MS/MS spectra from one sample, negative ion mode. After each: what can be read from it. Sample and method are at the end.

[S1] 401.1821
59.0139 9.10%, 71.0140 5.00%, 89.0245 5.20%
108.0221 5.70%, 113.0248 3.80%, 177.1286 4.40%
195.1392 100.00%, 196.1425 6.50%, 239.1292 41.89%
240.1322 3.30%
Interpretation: Likely formula C19H30O9 ([M-H]-, ion C19H29O9-). Confidence 0.98. Collision energy 27.5.
Peaks: 59.0139 C2H3O2- | 71.0140 C3H3O2- | 89.0245 C3H5O3- | 177.1286 C12H17O- | 195.1392 C12H19O2- | 239.1292 C13H19O4-

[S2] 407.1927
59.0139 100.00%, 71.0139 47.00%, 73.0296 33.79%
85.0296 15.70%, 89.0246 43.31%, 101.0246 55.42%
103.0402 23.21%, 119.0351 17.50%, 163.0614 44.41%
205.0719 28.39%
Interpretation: Ion formula C18H31O10-; adduct and structure open. Confidence 1.00. Collision energy 27.5.
Peaks: 59.0139 C2H3O2- | 71.0139 C3H3O2- | 73.0296 C3H5O2- | 85.0296 C4H5O2- | 89.0246 C3H5O3- | 101.0246 C4H5O3- | 103.0402 C4H7O3- | 119.0351 C4H7O4- | 163.0614 C6H11O5- | 205.0719 C8H13O6-

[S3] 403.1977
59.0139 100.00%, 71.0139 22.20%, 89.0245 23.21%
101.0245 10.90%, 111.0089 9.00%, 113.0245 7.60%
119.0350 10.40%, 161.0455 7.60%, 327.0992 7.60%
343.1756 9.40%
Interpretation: Likely formula C19H32O9 ([M-H]-, ion C19H31O9-). Confidence 0.90. Collision energy 27.5.
Peaks: 59.0139 C2H3O2- | 71.0139 C3H3O2- | 89.0245 C3H5O3- | 101.0245 C4H5O3- | 111.0089 C5H3O3- | 113.0245 C5H5O3- | 119.0350 C4H7O4- | 161.0455 C6H9O5-

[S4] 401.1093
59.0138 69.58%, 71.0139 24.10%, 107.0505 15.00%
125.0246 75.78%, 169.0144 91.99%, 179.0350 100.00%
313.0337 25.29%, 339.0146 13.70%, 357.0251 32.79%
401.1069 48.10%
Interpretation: Likely formula C17H22O11 ([M-H]-, ion C17H21O11-). Confidence 0.78. Collision energy 27.5.
Peaks: 59.0138 C2H3O2- | 71.0139 C3H3O2- | 107.0505 C7H7O- | 125.0246 C6H5O3- | 169.0144 C7H5O5- | 179.0350 C9H7O4- | 401.1069 precursor

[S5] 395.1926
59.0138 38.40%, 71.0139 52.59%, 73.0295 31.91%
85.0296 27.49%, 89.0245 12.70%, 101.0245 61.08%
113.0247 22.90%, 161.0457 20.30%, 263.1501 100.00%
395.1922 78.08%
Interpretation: Ion formula C17H31O10-; adduct and structure open. Confidence 1.00. Collision energy 27.5.
Peaks: 59.0138 C2H3O2- | 71.0139 C3H3O2- | 73.0295 C3H5O2- | 85.0296 C4H5O2- | 89.0245 C3H5O3- | 101.0245 C4H5O3- | 113.0247 C5H5O3- | 161.0457 C6H9O5- | 263.1501 C12H23O6- | 395.1922 precursor

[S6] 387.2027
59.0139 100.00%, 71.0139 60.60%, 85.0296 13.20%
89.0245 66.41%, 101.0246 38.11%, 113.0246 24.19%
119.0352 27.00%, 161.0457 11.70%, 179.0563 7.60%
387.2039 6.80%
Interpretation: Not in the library, but it fragments like 2-(6-hydroxy-2,6-dimethylocta-2,7-dienoxy)-6-(hydroxymethyl)oxane-3,4,5-triol (C=CC(C)(O)CCC=C(C)COC1OC(CO)C(O)C(O)C1O) offset by +56.0262 = +C3H4O. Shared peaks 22, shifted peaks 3. That gives C19H32O8 ([M-H]-). Collision energy 27.5.
Peaks: 59.0139 C2H3O2- | 71.0139 C3H3O2- | 85.0296 C4H5O2- | 89.0245 C3H5O3- | 101.0246 C4H5O3- | 113.0246 C5H5O3- | 119.0352 C4H7O4- | 161.0457 C6H9O5- | 387.2039 precursor

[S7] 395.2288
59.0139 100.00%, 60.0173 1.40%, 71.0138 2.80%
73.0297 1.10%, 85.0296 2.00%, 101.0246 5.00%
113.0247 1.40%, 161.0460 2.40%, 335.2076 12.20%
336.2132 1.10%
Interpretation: Ion formula C18H35O9-; adduct and structure open. Class: Fatty Acyls. Confidence 0.99. Collision energy 27.5.
Peaks: 59.0139 C2H3O2- | 101.0246 C4H5O3- | 335.2076 C16H31O7-

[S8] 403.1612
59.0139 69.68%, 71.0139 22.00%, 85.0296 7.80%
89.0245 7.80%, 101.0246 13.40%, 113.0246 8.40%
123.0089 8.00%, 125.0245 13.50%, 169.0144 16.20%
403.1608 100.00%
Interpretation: Likely formula C18H28O10 ([M-H]-, ion C18H27O10-). Confidence 0.83. Collision energy 27.5.
Peaks: 59.0139 C2H3O2- | 71.0139 C3H3O2- | 85.0296 C4H5O2- | 89.0245 C3H5O3- | 101.0246 C4H5O3- | 113.0246 C5H5O3- | 125.0245 C6H5O3- | 169.0144 C7H5O5- | 403.1608 precursor

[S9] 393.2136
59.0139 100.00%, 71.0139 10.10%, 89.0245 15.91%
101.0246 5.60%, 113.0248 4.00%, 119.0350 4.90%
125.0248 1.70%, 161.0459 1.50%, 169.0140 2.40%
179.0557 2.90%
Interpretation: Ion formula C18H33O9-; adduct and structure open. Class: Fatty Acyls. Confidence 0.98. Collision energy 27.5.
Peaks: 59.0139 C2H3O2- | 71.0139 C3H3O2- | 89.0245 C3H5O3- | 101.0246 C4H5O3- | 113.0248 C5H5O3- | 119.0350 C4H7O4-

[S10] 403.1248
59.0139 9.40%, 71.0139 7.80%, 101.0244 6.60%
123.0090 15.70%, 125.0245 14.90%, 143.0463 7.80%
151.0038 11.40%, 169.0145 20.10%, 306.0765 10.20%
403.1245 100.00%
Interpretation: Likely formula C17H24O11 ([M-H]-, ion C17H23O11-). Confidence 0.99. Collision energy 27.5.
Ranked candidates for C17H24O11 [M-H]-: CC(O)C(C)OC1OC(COC(=O)c2cc(O)c(O)c(O)c2)C(O)C(O)C1O (in silico), p=0.15 | something else, p=0.85
Peaks: 59.0139 C2H3O2- | 71.0139 C3H3O2- | 101.0244 C4H5O3- | 125.0245 C6H5O3- | 169.0145 C7H5O5- | 403.1245 precursor

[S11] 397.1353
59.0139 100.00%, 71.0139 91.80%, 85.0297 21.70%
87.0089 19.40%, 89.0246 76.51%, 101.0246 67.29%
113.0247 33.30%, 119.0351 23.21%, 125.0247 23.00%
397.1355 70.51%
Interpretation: Likely formula C15H26O12 ([M-H]-, ion C15H25O12-). Confidence 0.88. Collision energy 27.5.
Peaks: 59.0139 C2H3O2- | 71.0139 C3H3O2- | 85.0297 C4H5O2- | 87.0089 C3H3O3- | 89.0246 C3H5O3- | 101.0246 C4H5O3- | 113.0247 C5H5O3- | 119.0351 C4H7O4- | 125.0247 C6H5O3- | 397.1355 precursor

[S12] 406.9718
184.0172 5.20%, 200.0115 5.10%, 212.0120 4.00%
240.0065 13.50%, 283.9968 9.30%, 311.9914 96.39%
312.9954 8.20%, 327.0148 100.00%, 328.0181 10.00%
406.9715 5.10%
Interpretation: Likely formula C16H8O11S ([M-H]-, ion C16H7O11S-). Confidence 0.99. Collision energy 27.5.
Ranked candidates for C16H8O11S [M-H]-: COc1c(OS(=O)(=O)O)cc2c(=O)oc3c4c(cc5c(=O)oc1c2c35)OCO4 (in silico), p=0.09 | COc1cc2c(=O)oc3c4c(cc5c(=O)oc(c1OS(=O)(=O)O)c2c35)OCO4 (in silico), p=0.03 | something else, p=0.88

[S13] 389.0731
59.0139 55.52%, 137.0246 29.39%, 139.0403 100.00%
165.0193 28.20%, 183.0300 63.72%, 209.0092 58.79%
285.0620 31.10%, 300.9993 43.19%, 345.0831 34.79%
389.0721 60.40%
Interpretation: Likely formula C15H18O12 ([M-H]-, ion C15H17O12-). Confidence 0.81. Collision energy 27.5.
Peaks: 59.0139 C2H3O2- | 137.0246 C7H5O3- | 139.0403 C7H7O3- | 165.0193 C8H5O4- | 183.0300 C8H7O5- | 209.0092 C9H5O6- | 285.0620 C12H13O8- | 345.0831 C14H17O10- | 389.0721 precursor

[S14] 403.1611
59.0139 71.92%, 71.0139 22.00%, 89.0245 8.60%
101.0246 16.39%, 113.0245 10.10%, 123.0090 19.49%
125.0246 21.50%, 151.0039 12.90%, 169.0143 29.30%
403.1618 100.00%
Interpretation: Likely formula C18H28O10 ([M-H]-, ion C18H27O10-). Confidence 0.83. Collision energy 27.5.
Peaks: 59.0139 C2H3O2- | 71.0139 C3H3O2- | 89.0245 C3H5O3- | 101.0246 C4H5O3- | 113.0245 C5H5O3- | 125.0246 C6H5O3- | 169.0143 C7H5O5- | 403.1618 precursor

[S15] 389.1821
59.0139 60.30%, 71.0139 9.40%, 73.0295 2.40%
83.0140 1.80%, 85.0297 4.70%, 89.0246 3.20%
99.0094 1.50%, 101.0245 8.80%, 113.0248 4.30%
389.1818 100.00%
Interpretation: Likely formula C18H30O9 ([M-H]-, ion C18H29O9-). Class: Prenol lipids. Confidence 0.99. Collision energy 27.5.
Peaks: 59.0139 C2H3O2- | 71.0139 C3H3O2- | 85.0297 C4H5O2- | 89.0246 C3H5O3- | 101.0245 C4H5O3- | 113.0248 C5H5O3- | 389.1818 precursor

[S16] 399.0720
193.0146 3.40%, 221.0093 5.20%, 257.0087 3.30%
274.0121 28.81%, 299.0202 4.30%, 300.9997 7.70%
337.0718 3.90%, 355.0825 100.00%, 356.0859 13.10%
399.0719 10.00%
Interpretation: Likely formula C20H16O9 ([M-H]-, ion C20H15O9-). Confidence 0.99. Collision energy 27.5.
Peaks: 355.0825 C19H15O7- | 399.0719 precursor

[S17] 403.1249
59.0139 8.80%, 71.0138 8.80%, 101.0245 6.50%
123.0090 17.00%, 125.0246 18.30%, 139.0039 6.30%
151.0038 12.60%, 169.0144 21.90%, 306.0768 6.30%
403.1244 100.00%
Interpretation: Likely formula C17H24O11 ([M-H]-, ion C17H23O11-). Confidence 1.00. Collision energy 27.5.
Ranked candidates for C17H24O11 [M-H]-: CC(O)C(C)OC1OC(COC(=O)c2cc(O)c(O)c(O)c2)C(O)C(O)C1O (in silico), p=0.15 | something else, p=0.85
Peaks: 59.0139 C2H3O2- | 71.0138 C3H3O2- | 101.0245 C4H5O3- | 125.0246 C6H5O3- | 169.0144 C7H5O5- | 403.1244 precursor

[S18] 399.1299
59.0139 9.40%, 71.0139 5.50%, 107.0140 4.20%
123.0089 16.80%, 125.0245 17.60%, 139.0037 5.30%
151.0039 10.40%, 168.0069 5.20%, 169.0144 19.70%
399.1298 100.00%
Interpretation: Likely formula C18H24O10 ([M-H]-, ion C18H23O10-). Confidence 0.99. Collision energy 27.5.
Ranked candidates for C18H24O10 [M-H]-: C=CC(C)(C)OC1OC(COC(=O)c2cc(O)c(O)c(O)c2)C(O)C(O)C1O, p=0.10 | CC(C)=CCOC1OC(COC(=O)c2cc(O)c(O)c(O)c2)C(O)C(O)C1O (in silico), p=0.04 | something else, p=0.86
Peaks: 59.0139 C2H3O2- | 71.0139 C3H3O2- | 125.0245 C6H5O3- | 168.0069 C7H4O5-• | 169.0144 C7H5O5- | 399.1298 precursor

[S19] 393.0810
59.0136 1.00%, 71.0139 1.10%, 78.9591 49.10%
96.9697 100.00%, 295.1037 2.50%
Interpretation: Likely formula C11H23O13P ([M-H]-, ion C11H22O13P-). Confidence 0.91. Collision energy 27.5.
Ranked candidates for C11H23O13P [M-H]-: O=P(O)(O)OC1C(CO)OC(OC(CO)C(O)C(O)CO)C(O)C1O, p=0.08 | O=P(O)(O)OCC(OC1OC(CO)C(O)C(O)C1O)C(O)C(O)CO, p=0.08 | something else, p=0.84
Peaks: 78.9591 O3P- | 96.9697 H2O4P-

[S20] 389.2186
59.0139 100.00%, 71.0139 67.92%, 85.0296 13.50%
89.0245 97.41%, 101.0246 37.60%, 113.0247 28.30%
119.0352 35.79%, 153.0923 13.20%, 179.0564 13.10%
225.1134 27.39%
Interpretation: Likely formula C19H34O8 ([M-H]-, ion C19H33O8-). Class: Prenol lipids. Confidence 0.95. Collision energy 27.5.
Peaks: 59.0139 C2H3O2- | 71.0139 C3H3O2- | 85.0296 C4H5O2- | 89.0245 C3H5O3- | 101.0246 C4H5O3- | 113.0247 C5H5O3- | 119.0352 C4H7O4- | 153.0923 C9H13O2- | 179.0564 C6H11O6- | 225.1134 C12H17O4-

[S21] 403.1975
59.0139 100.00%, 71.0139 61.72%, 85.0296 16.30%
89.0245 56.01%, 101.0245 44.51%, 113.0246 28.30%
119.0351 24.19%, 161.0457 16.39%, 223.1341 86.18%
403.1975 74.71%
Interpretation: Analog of 12:4+3O fatty acyl hexoside (O=C(O)CC1CCC(=O)C1CC=CCCOC1OC(CO)C(O)C(O)C1O); mass difference +16.0313, +CH4. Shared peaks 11, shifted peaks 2. Likely C19H32O9, observed as [M-H]-. The formula is firmer than the structure. Collision energy 27.5.
Peaks: 59.0139 C2H3O2- | 71.0139 C3H3O2- | 85.0296 C4H5O2- | 89.0245 C3H5O3- | 101.0245 C4H5O3- | 113.0246 C5H5O3- | 119.0351 C4H7O4- | 223.1341 C13H19O3- | 403.1975 precursor

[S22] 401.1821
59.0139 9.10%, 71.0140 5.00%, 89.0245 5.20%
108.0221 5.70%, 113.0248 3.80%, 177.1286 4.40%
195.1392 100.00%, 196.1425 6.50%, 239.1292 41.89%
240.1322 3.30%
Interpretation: Likely formula C19H30O9 ([M-H]-, ion C19H29O9-). Confidence 0.98. Collision energy 27.5.
Peaks: 59.0139 C2H3O2- | 71.0140 C3H3O2- | 89.0245 C3H5O3- | 177.1286 C12H17O- | 195.1392 C12H19O2- | 239.1292 C13H19O4-

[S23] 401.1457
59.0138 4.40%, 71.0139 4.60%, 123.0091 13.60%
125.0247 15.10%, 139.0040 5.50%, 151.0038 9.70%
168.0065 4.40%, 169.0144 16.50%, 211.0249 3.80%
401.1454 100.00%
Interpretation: Likely formula C18H26O10 ([M-H]-, ion C18H25O10-). Confidence 1.00. Collision energy 27.5.
Peaks: 59.0138 C2H3O2- | 71.0139 C3H3O2- | 125.0247 C6H5O3- | 168.0065 C7H4O5-• | 169.0144 C7H5O5- | 211.0249 C9H7O6- | 401.1454 precursor

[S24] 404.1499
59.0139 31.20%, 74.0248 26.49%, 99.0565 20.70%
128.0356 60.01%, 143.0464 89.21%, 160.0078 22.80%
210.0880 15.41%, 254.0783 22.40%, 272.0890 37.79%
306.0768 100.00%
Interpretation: Likely formula C16H27N3O7S ([M-H]-, ion C16H26N3O7S-). Confidence 0.96. Collision energy 27.5.
Ranked candidates for C16H27N3O7S [M-H]-: CCCC(CC=O)SCC(NC(=O)CCC(N)C(=O)O)C(=O)NCC(=O)O, p=0.20 | something else, p=0.80
Peaks: 59.0139 C2H3O2- | 74.0248 C2H4NO2- | 99.0565 C4H7N2O- | 128.0356 C5H6NO3- | 143.0464 C5H7N2O3- | 160.0078 C5H6NO3S- | 210.0880 C9H12N3O3- | 254.0783 C10H12N3O5- | 272.0890 C10H14N3O6- | 306.0768 C10H16N3O6S-

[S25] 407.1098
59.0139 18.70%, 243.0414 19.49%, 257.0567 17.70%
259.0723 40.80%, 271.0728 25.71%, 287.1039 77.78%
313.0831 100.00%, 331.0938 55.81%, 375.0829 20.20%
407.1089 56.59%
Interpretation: Likely formula C18H20N2O9 ([M-H]-, ion C18H19N2O9-). Confidence 0.93. Collision energy 27.5.
Peaks: 59.0139 C2H3O2- | 243.0414 C12H7N2O4- | 257.0567 C13H9N2O4- | 259.0723 C13H11N2O4- | 271.0728 C14H11N2O4- | 287.1039 C15H15N2O4- | 313.0831 C16H13N2O5- | 331.0938 C16H15N2O6- | 407.1089 precursor

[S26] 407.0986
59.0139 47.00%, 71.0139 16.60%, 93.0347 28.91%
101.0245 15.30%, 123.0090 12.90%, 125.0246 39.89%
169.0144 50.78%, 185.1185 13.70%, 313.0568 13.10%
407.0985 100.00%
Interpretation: Likely formula C19H20O10 ([M-H]-, ion C19H19O10-). Confidence 0.98. Collision energy 27.5.
Peaks: 59.0139 C2H3O2- | 71.0139 C3H3O2- | 93.0347 C6H5O- | 101.0245 C4H5O3- | 125.0246 C6H5O3- | 169.0144 C7H5O5- | 313.0568 C13H13O9- | 407.0985 precursor

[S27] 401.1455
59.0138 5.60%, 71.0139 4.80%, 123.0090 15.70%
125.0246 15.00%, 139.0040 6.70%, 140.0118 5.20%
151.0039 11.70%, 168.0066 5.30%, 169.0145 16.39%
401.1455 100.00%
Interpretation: Likely formula C18H26O10 ([M-H]-, ion C18H25O10-). Confidence 1.00. Collision energy 27.5.
Peaks: 59.0138 C2H3O2- | 71.0139 C3H3O2- | 125.0246 C6H5O3- | 140.0118 C6H4O4-• | 168.0066 C7H4O5-• | 169.0145 C7H5O5- | 401.1455 precursor

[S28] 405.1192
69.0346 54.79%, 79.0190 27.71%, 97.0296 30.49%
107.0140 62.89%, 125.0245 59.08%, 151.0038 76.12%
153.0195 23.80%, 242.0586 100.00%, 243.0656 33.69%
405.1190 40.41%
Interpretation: Level 3: C20H22O9 | [M-H]- | trichocarpin or isomer | O=C(OCc1ccccc1)c1cc(O)ccc1OC1OC(CO)C(O)C(O)C1O. Class: Organic oxygen compounds > Organooxygen compounds. Collision energy 27.5.
Peaks: 79.0190 C5H3O- | 153.0195 C7H5O4- | 242.0586 C14H10O4-• | 405.1190 precursor

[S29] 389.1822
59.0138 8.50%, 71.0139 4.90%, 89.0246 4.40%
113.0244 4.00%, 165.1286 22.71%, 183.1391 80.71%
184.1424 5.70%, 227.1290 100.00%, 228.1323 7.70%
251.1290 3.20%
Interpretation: Likely formula C18H30O9 ([M-H]-, ion C18H29O9-). Confidence 0.99. Collision energy 27.5.
Peaks: 59.0138 C2H3O2- | 71.0139 C3H3O2- | 89.0246 C3H5O3- | 113.0244 C5H5O3- | 165.1286 C11H17O- | 183.1391 C11H19O2- | 227.1290 C12H19O4-

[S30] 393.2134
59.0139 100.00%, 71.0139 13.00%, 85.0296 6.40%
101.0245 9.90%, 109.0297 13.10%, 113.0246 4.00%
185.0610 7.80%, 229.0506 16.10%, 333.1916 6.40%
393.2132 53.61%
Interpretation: Ion formula C18H33O9-; adduct and structure open. Class: Fatty Acyls. Confidence 0.98. Collision energy 27.5.
Ranked candidates: CC(CCCCCCCC(O)CC(=O)O)OC1OC(CO)C(O)C(O)C1O as [M-H]- (in silico), p=0.09 | p-Menthane-7,8-diol 8-glucoside, CC(C)(OC1OC(CO)C(O)C(O)C1O)C1CCC(CO)CC1 as [M+CH3COO]-, p=0.04 | something else, p=0.87
Peaks: 59.0139 C2H3O2- | 71.0139 C3H3O2- | 85.0296 C4H5O2- | 101.0245 C4H5O3- | 109.0297 C6H5O2- | 113.0246 C5H5O3- | 185.0610 C12H9O2- | 333.1916 C16H29O7- | 393.2132 precursor

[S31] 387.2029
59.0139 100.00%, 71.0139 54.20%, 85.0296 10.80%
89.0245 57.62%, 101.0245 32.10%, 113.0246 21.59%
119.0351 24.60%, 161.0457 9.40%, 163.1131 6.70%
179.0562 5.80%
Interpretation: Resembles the [M-H]- spectrum of 2-(6-hydroxy-2,6-dimethylocta-2,7-dienoxy)-6-(hydroxymethyl)oxane-3,4,5-triol (C=CC(C)(O)CCC=C(C)COC1OC(CO)C(O)C(O)C1O, m/z 331.1762); the precursor differs by +C3H4O. (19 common, 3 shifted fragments) That gives C19H32O8 ([M-H]-). Collision energy 27.5.
Peaks: 59.0139 C2H3O2- | 71.0139 C3H3O2- | 85.0296 C4H5O2- | 89.0245 C3H5O3- | 101.0245 C4H5O3- | 113.0246 C5H5O3- | 119.0351 C4H7O4- | 161.0457 C6H9O5-

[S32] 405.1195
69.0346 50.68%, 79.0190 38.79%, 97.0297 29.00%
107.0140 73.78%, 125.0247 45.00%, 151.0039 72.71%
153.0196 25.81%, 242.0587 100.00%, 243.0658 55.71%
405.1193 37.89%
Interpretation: [M-H]- of C20H22O9. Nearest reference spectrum trichocarpin, O=C(OCc1ccccc1)c1cc(O)ccc1OC1OC(CO)C(O)C(O)C1O; the fit is partial, so an isomer is as likely. (Organic oxygen compounds / Organooxygen compounds). Collision energy 27.5.
Peaks: 79.0190 C5H3O- | 153.0196 C7H5O4- | 242.0587 C14H10O4-• | 243.0658 C14H11O4- | 405.1193 precursor

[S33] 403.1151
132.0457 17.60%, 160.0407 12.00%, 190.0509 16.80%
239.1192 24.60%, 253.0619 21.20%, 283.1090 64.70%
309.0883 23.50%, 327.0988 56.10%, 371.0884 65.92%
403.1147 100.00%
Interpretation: Likely formula C19H20N2O8 ([M-H]-, ion C19H19N2O8-). Confidence 0.92. Collision energy 27.5.
Peaks: 132.0457 C8H6NO- | 160.0407 C9H6NO2- | 190.0509 C10H8NO3- | 239.1192 C15H15N2O- | 253.0619 C14H9N2O3- | 283.1090 C16H15N2O3- | 309.0883 C17H13N2O4- | 327.0988 C17H15N2O5- | 371.0884 C18H15N2O7- | 403.1147 precursor

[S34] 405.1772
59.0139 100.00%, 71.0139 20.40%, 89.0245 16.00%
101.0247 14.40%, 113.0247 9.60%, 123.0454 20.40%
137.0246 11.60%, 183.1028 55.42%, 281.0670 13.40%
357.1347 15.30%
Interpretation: Ion formula C18H29O10-; adduct and structure open. Confidence 0.99. Collision energy 27.5.
Peaks: 59.0139 C2H3O2- | 71.0139 C3H3O2- | 89.0245 C3H5O3- | 101.0247 C4H5O3- | 113.0247 C5H5O3- | 123.0454 C7H7O2- | 137.0246 C7H5O3- | 183.1028 C10H15O3-

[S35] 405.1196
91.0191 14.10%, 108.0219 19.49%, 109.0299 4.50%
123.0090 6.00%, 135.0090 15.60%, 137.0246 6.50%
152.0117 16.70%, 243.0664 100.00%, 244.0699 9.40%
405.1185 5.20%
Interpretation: Level 3: related to the [M-H]- ion of a known compound, O=C(Cc1ccccc1)c1ccc(OC2OC(CO)C(O)C(O)C2O)cc1O, with +O (+15.9949 Da). (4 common, 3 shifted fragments) Formula C20H22O9, [M-H]-. Probably an extra oxygen (hydroxylated or oxidized form); the site is not known. The link is tentative. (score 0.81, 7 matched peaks). Collision energy 27.5.
Peaks: 108.0219 C6H4O2-• | 109.0299 C6H5O2- | 152.0117 C7H4O4-• | 243.0664 C14H11O4- | 405.1185 precursor

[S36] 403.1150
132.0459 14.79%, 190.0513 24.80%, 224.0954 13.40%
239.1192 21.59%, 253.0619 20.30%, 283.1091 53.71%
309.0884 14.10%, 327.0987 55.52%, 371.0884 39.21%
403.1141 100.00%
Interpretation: Likely formula C19H20N2O8 ([M-H]-, ion C19H19N2O8-). Confidence 0.92. Collision energy 27.5.
Peaks: 132.0459 C8H6NO- | 190.0513 C10H8NO3- | 224.0954 C14H12N2O-• | 239.1192 C15H15N2O- | 253.0619 C14H9N2O3- | 283.1091 C16H15N2O3- | 309.0884 C17H13N2O4- | 327.0987 C17H15N2O5- | 371.0884 C18H15N2O7- | 403.1141 precursor

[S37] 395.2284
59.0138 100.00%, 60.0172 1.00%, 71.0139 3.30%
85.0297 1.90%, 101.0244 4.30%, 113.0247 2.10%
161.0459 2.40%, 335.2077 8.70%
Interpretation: Ion formula C18H35O9-; adduct and structure open. Class: Fatty Acyls. Confidence 0.99. Collision energy 27.5.
Peaks: 59.0138 C2H3O2- | 101.0244 C4H5O3- | 335.2077 C16H31O7-

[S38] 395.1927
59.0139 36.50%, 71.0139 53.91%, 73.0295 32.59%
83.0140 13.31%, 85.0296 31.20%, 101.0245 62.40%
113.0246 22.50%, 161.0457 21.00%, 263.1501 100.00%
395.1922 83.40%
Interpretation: Ion formula C17H31O10-; adduct and structure open. Class: Fatty Acyls. Confidence 1.00. Collision energy 27.5.
Peaks: 59.0139 C2H3O2- | 71.0139 C3H3O2- | 73.0295 C3H5O2- | 83.0140 C4H3O2- | 85.0296 C4H5O2- | 101.0245 C4H5O3- | 113.0246 C5H5O3- | 161.0457 C6H9O5- | 263.1501 C12H23O6- | 395.1922 precursor

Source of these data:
Source given for the study: Punica granatum
MS platform: Q Exactive
Dataset: Reference metabolome of Punica granatum, several tissues, redundant spectra removed
